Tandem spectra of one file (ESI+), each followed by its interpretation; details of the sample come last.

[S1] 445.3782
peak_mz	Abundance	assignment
81.070	2	C6H9+
83.050	2	C5H7O+
100.076	25	C5H10NO+
217.195	5	C16H25+
283.242	7	C21H31+
316.263	9	C21H34NO+
382.310	2	C26H40NO+ (loss of C2H9NO)
400.320	18	C26H42NO2+ (loss of C2H7N)
404.371	3
445.378	100	C28H49N2O2+ precursor
Annotation: Likely formula C28H48N2O2 ([M+H]+, ion C28H49N2O2+). Class: Steroids and steroid derivatives. Confidence 0.96. tR 5.6 min.

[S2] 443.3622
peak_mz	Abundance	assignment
83.050	25	C5H7O+
100.076	100	C5H10NO+
281.226	25	C21H29+
298.252	51	C21H32N+
314.248	9	C21H32NO+
380.294	43	C26H38NO+ (loss of C2H9NO)
394.273	14
398.304	76	C26H40NO2+ (loss of C2H7N)
412.284	8
443.365	36	C28H47N2O2+ precursor
Annotation: Likely formula C28H46N2O2 ([M+H]+, ion C28H47N2O2+). Class: Steroids and steroid derivatives. Confidence 0.96. tR 5.6 min.
Ranked candidates for C28H46N2O2 [M+H]+: Hookerianamide j, CC(C)=CC(=O)NC1CCC2(C)C(CCC3C4CC=C(C(C)N(C)C)C4(C)CCC32)C1O (18%) | other (82%)

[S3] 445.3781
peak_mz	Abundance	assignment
81.070	2	C6H9+
83.050	2	C5H7O+
100.076	26	C5H10NO+
107.086	1
217.195	5	C16H25+
283.241	7	C21H31+
316.263	9	C21H34NO+
382.311	2	C26H40NO+ (loss of C2H9NO)
400.320	19	C26H42NO2+ (loss of C2H7N)
445.378	100	C28H49N2O2+ precursor
Annotation: Likely formula C28H48N2O2 ([M+H]+, ion C28H49N2O2+). Class: Steroids and steroid derivatives. Confidence 0.96. tR 5.6 min.

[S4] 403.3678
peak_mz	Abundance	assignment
95.086	3	C7H11+
121.101	8	C9H13+
135.117	4	C10H15+
149.132	4	C11H17+
175.148	4	C13H19+
285.257	11	C21H33+
316.299	24	C22H38N+ (loss of C4H9NO)
362.302	10
372.326	8	C25H42NO+ (loss of CH5N)
403.367	100	C26H47N2O+ precursor
Annotation: Likely formula C26H46N2O ([M+H]+, ion C26H47N2O+). Class: Steroids and steroid derivatives. Confidence 0.97. tR 5.6 min.
Ranked candidates for C26H46N2O [M+H]+: isosarcodine, CC(=O)N(C)C1CCC2(C)C(CCC3C2CCC2(C)C3CCC2C(C)N(C)C)C1 (13%) | Epipachysamine a, CC(=O)N(C)C(C)C1CCC2C3CCC4CC(N(C)C)CCC4(C)C3CCC21C (6%) | other (81%)

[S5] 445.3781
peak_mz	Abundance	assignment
83.050	4	C5H7O+
100.076	33	C5H10NO+
217.195	4	C16H25+
283.241	7	C21H31+
300.268	4	C21H34N+
316.263	5	C21H34NO+
382.309	7
400.320	18	C26H42NO2+ (loss of C2H7N)
404.316	4
445.378	100	C28H49N2O2+ precursor
Annotation: Likely formula C28H48N2O2 ([M+H]+, ion C28H49N2O2+). Class: Steroids and steroid derivatives. Confidence 0.93. tR 5.6 min.

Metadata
Sample origin: Sarcococca ruscifolia
Acquired on: Orbitrap Fusion
Sample: material: stem; setting: botanical garden, adult live plants
Data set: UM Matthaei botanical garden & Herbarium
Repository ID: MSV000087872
